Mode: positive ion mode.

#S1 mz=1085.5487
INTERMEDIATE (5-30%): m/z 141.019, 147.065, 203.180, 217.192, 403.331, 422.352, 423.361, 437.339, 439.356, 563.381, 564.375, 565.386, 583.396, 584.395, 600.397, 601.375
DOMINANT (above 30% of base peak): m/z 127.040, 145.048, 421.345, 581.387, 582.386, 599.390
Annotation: No annotation. Retention 339 s.

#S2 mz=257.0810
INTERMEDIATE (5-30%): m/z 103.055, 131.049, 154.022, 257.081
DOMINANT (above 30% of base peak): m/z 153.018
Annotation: C15H12O4, seen as [M+H]+. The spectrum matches Pinocembrin, O=C1CC(c2ccccc2)Oc2cc(O)cc(O)c21 (MSI level 2). Retention 346 s.
Peak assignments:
103.055 C8H7+
131.049 C9H7O+
153.018 C7H5O4+
257.081 C15H13O4+ (precursor)

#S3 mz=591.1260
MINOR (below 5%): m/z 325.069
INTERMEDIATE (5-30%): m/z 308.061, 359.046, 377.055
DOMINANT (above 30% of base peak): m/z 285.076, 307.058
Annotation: The ion is C32H24NaO10+. Confidence 0.99. Retention 353 s.
Peak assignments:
285.076 C16H13O5+
307.058 C16H12NaO5+
325.069 C16H14NaO6+

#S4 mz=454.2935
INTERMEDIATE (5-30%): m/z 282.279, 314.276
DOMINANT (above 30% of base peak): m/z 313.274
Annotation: LPE 16:0, C21H44NO7P, [M+H]+; lysophosphatidylethanolamine by its class-specific fragments. Retention 418 s.
Peak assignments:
282.279 C18H36NO+
313.274 C19H37O3+

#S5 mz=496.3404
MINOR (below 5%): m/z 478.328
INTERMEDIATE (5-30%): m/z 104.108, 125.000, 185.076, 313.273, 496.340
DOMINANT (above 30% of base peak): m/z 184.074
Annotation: LPC 16:0, C24H50NO7P, [M+H]+; lysophosphatidylcholine by its class-specific fragments. Branching and the place of the chain on the backbone are not determined. Retention 423 s.
Peak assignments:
104.108 C5H14NO+
125.000 C2H6O4P+
184.074 C5H15NO4P+
313.273 C19H37O3+
496.340 C24H51NO7P+ (precursor)

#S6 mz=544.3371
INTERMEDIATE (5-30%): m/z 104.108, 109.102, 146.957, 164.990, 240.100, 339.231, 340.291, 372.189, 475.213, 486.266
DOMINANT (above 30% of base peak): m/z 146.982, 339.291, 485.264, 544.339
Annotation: Ion C26H52NNaO7P+, likely [M+Na]+ of C26H52NO7P; structure open. Likely class: Glycerophospholipids. Confidence 0.96. Retention 427 s.
Peak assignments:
104.108 C5H14NO+
109.102 C8H13+
146.982 C2H5NaO4P+
339.291 C21H39O3+
485.264 C23H43NaO7P+ (C3H9N lost)
544.339 C26H52NNaO7P+ (precursor)

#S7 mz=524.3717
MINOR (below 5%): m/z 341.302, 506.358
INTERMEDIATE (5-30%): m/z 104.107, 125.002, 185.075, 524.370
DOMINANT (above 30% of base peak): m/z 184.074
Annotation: LPC 18:0, C26H54NO7P, [M+H]+; lysophosphatidylcholine by its class-specific fragments. Retention 461 s.
Peak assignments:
104.107 C5H14NO+
184.074 C5H15NO4P+
524.370 C26H55NO7P+ (precursor)

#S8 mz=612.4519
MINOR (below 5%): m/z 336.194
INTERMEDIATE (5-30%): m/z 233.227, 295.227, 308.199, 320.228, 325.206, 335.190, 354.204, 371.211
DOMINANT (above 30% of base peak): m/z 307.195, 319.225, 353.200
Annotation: Not annotated. Retention 471 s.

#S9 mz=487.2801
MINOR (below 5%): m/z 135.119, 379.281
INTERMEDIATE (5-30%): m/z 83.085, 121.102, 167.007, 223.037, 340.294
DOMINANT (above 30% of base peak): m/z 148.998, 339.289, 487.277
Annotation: Ion C23H45NaO7P+, likely [M+Na]+ of C23H45O7P; structure open. Confidence 0.96. Retention 479 s.
Peak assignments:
83.085 C6H11+
121.102 C9H13+
148.998 C2H7NaO4P+
167.007 C2H9NaO5P+
339.289 C19H40NaO3+
379.281 C21H40NaO4+
487.277 C23H45NaO7P+ (precursor)
Candidates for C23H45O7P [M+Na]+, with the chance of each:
CCCCCCCCC=CCCCCCCCC(=O)OCC(O)COP(=O)(O)OCC (45%)
CCCCCCCCC=CCCCCCCCC(=O)OCC(O)COP(=O)(OC)OC (25%)
not listed (30%)

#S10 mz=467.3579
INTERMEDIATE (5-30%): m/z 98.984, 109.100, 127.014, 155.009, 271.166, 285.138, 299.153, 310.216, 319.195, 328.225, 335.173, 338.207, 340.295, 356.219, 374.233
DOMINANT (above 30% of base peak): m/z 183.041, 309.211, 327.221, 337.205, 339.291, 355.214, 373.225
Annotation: No confident match or formula. Retention 499 s.

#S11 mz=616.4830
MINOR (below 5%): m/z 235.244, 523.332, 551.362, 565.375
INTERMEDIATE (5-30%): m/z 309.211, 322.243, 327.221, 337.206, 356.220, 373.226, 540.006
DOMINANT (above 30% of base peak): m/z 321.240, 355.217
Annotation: Unassigned. Retention 499 s.

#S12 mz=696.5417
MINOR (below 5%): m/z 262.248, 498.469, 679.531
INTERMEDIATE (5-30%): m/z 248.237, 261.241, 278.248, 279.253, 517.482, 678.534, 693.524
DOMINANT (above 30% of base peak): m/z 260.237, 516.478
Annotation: Ion C40H74NO8+, likely [M+H]+ of C40H73NO8; structure open. Confidence 0.99. Retention 587 s.
Peak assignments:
248.237 C17H30N+
260.237 C18H30N+
278.248 C18H32NO+
498.469 C34H60NO+
516.478 C34H62NO2+
678.534 C40H72NO7+ (H2O lost)

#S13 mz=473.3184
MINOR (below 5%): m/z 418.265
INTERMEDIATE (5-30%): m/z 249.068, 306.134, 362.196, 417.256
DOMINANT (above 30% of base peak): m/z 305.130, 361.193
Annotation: Ion C29H46O3P+, likely [M+H]+ of C29H45O3P; structure open. Likely class: Benzene and substituted derivatives. Confidence 0.94. Retention 590 s.
Peak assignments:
249.068 C13H14O3P+
305.130 C17H22O3P+
361.193 C21H30O3P+
417.256 C25H38O3P+ (C4H8 lost)
Candidates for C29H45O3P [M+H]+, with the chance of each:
CC(C)(C)c1ccc(OP(C)(=O)Oc2ccc(C(C)(C)C)cc2C(C)(C)C)c(C(C)(C)C)c1 (25%)
bis(2,4-ditert-butylphenyl) methyl phosphite, COP(Oc1ccc(C(C)(C)C)cc1C(C)(C)C)Oc1ccc(C(C)(C)C)cc1C(C)(C)C (14%)
Cc1cc(C(C)(C)C)c(OP(O)Oc2ccc(C(C)(C)C)cc2C(C)(C)C)c(C(C)(C)C)c1 (11%)
not listed (50%)

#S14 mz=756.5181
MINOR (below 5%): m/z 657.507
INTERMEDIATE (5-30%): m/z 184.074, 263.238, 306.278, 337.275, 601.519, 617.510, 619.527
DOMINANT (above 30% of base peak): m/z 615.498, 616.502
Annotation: The ion is C41H75NO9P+. Confidence 1.00. Retention 595 s.
Peak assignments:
184.074 C5H15NO4P+
263.238 C18H31O+
337.275 C21H37O3+
601.519 C39H69O4+
615.498 C39H67O5+

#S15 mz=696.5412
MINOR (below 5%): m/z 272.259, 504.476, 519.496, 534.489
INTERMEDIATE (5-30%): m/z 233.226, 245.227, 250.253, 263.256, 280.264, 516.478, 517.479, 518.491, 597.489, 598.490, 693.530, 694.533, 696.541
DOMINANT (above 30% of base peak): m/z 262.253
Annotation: Ion C40H74NO8+, likely [M+H]+ of C40H73NO8; structure open. Confidence 0.96. Retention 599 s.
Peak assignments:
245.227 C18H29+
250.253 C17H32N+
262.253 C18H32N+
272.259 C16H34NO2+
280.264 C18H34NO+
516.478 C34H62NO2+
534.489 C34H64NO3+
597.489 C39H65O4+ (CH9NO4 lost)
696.541 C40H74NO8+ (precursor)

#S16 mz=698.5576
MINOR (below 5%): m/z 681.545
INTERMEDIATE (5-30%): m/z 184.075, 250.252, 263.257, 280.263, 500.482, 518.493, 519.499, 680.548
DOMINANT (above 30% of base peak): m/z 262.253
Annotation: Ion C40H76NO8+, likely [M+H]+ of C40H75NO8; structure open. Confidence 0.98. Retention 609 s.
Peak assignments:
262.253 C18H32N+
280.263 C18H34NO+
518.493 C34H64NO2+
680.548 C40H74NO7+ (H2O lost)

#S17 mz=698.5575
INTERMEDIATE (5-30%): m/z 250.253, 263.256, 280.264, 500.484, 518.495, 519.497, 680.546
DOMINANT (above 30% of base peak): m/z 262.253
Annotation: Ion C40H76NO8+, likely [M+H]+ of C40H75NO8; structure open. Likely class: Sphingolipids. Confidence 0.99. Retention 613 s.
Peak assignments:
250.253 C17H32N+
262.253 C18H32N+
280.264 C18H34NO+
500.484 C34H62NO+
518.495 C34H64NO2+
680.546 C40H74NO7+ (H2O lost)

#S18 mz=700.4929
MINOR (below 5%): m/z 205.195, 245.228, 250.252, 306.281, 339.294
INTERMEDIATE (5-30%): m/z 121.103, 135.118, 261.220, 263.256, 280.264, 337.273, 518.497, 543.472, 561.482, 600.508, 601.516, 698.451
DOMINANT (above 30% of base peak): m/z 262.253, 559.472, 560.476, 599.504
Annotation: PE 33:3, C38H70NO8P, [M+H]+; phosphatidylethanolamine by its class-specific fragments. Retention 616 s.
Peak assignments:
135.118 C10H15+
205.195 C15H25+
245.228 C18H29+
262.253 C18H32N+
280.264 C18H34NO+
306.281 C20H36NO+
559.472 C36H63O4+

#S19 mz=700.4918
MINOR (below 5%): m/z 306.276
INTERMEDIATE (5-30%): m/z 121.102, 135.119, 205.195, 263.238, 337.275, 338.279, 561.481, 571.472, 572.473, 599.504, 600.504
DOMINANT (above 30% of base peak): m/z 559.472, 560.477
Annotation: [M+H]+ of PE 33:3, C38H70NO8P (rule-based lipid annotation). Retention 625 s.
Peak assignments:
121.102 C9H13+
205.195 C15H25+
263.238 C18H31O+
337.275 C21H37O3+
559.472 C36H63O4+
571.472 C37H63O4+

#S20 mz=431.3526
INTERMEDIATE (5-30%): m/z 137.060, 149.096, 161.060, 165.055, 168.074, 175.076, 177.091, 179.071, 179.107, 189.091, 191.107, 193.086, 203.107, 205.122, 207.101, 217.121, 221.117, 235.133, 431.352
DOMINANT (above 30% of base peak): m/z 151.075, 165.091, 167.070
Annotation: Best ion formula, uncertain: C28H47O3+. Confidence 0.72. Retention 641 s.
Peak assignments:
137.060 C8H9O2+
149.096 C10H13O+
151.075 C9H11O2+
161.060 C10H9O2+
165.055 C9H9O3+
165.091 C10H13O2+
167.070 C9H11O3+
175.076 C11H11O2+
177.091 C11H13O2+
179.071 C10H11O3+
179.107 C11H15O2+
189.091 C12H13O2+
191.107 C12H15O2+
193.086 C11H13O3+
203.107 C13H15O2+
205.122 C13H17O2+
207.101 C12H15O3+
221.117 C13H17O3+
235.133 C14H19O3+
431.352 C28H47O3+ (precursor)

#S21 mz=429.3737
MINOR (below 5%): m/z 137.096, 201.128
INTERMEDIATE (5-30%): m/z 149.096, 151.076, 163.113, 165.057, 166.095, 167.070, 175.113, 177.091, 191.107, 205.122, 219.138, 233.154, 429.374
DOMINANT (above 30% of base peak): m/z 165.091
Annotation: Best ion formula, uncertain: C29H49O2+. Confidence 0.58. Retention 644 s.
Peak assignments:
137.096 C9H13O+
149.096 C10H13O+
151.076 C9H11O2+
163.113 C11H15O+
165.091 C10H13O2+
175.113 C12H15O+
177.091 C11H13O2+
191.107 C12H15O2+
201.128 C14H17O+
205.122 C13H17O2+
219.138 C14H19O2+
233.154 C15H21O2+
429.374 C29H49O2+ (precursor)

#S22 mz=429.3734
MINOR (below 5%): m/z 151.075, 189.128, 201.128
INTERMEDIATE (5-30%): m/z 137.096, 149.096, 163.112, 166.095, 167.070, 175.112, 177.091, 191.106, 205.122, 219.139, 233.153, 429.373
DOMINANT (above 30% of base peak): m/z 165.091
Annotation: The ion is C29H49O2+. Confidence 0.96. Retention 646 s.
Peak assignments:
137.096 C9H13O+
149.096 C10H13O+
151.075 C9H11O2+
163.112 C11H15O+
165.091 C10H13O2+
175.112 C12H15O+
177.091 C11H13O2+
189.128 C13H17O+
191.106 C12H15O2+
201.128 C14H17O+
205.122 C13H17O2+
219.139 C14H19O2+
233.153 C15H21O2+
429.373 C29H49O2+ (precursor)

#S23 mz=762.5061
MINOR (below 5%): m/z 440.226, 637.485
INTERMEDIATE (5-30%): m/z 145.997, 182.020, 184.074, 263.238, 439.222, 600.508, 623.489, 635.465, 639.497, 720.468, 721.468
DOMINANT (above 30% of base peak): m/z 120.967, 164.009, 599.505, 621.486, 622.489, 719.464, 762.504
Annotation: The ion is C41H74NNaO8P+. Likely class: Glycerophospholipids. Confidence 0.95. Retention 646 s.
Peak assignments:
145.997 C2H6NNaO3P+
164.009 C2H8NNaO4P+
182.020 C2H10NNaO5P+
263.238 C18H31O+
439.222 C21H37NaO6P+
599.505 C39H67O4+
621.486 C39H66NaO4+
719.464 C39H69NaO8P+ (C2H5N lost)
762.504 C41H74NNaO8P+ (precursor)

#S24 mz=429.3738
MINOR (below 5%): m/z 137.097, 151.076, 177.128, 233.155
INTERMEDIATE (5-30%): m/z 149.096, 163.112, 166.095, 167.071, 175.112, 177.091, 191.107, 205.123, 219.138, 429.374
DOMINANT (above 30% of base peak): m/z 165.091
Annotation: The ion is C29H49O2+. Confidence 0.99. Retention 647 s.
Peak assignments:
137.097 C9H13O+
149.096 C10H13O+
151.076 C9H11O2+
163.112 C11H15O+
165.091 C10H13O2+
175.112 C12H15O+
177.091 C11H13O2+
177.128 C12H17O+
191.107 C12H15O2+
205.123 C13H17O2+
219.138 C14H19O2+
233.155 C15H21O2+
429.374 C29H49O2+ (precursor)

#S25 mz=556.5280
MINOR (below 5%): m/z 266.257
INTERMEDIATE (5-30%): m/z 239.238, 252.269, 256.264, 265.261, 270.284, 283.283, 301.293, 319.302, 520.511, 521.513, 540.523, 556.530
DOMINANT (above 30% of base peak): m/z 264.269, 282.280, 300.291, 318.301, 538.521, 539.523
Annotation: The ion is C34H70NO4+. Likely class: Sphingolipids. Confidence 1.00. Retention 660 s.
Peak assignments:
239.238 C16H31O+
252.269 C17H34N+
256.264 C16H34NO+
264.269 C18H34N+
282.280 C18H36NO+
300.291 C18H38NO2+
318.301 C18H40NO3+
520.511 C34H66NO2+ (2 H2O lost)
538.521 C34H68NO3+ (H2O lost)
556.530 C34H70NO4+ (precursor)

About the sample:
Source given for the study: food metagenome
Mass spectrometer: maXis
Sample metadata: extract: ethanol-water; method: C18 reverse phase, positive ESI, maXis Impact HD; material: food
Study: GFOP - Food - Plate1-26;28
Keywords: Food, Global FoodOmics, GFOP, Beverage
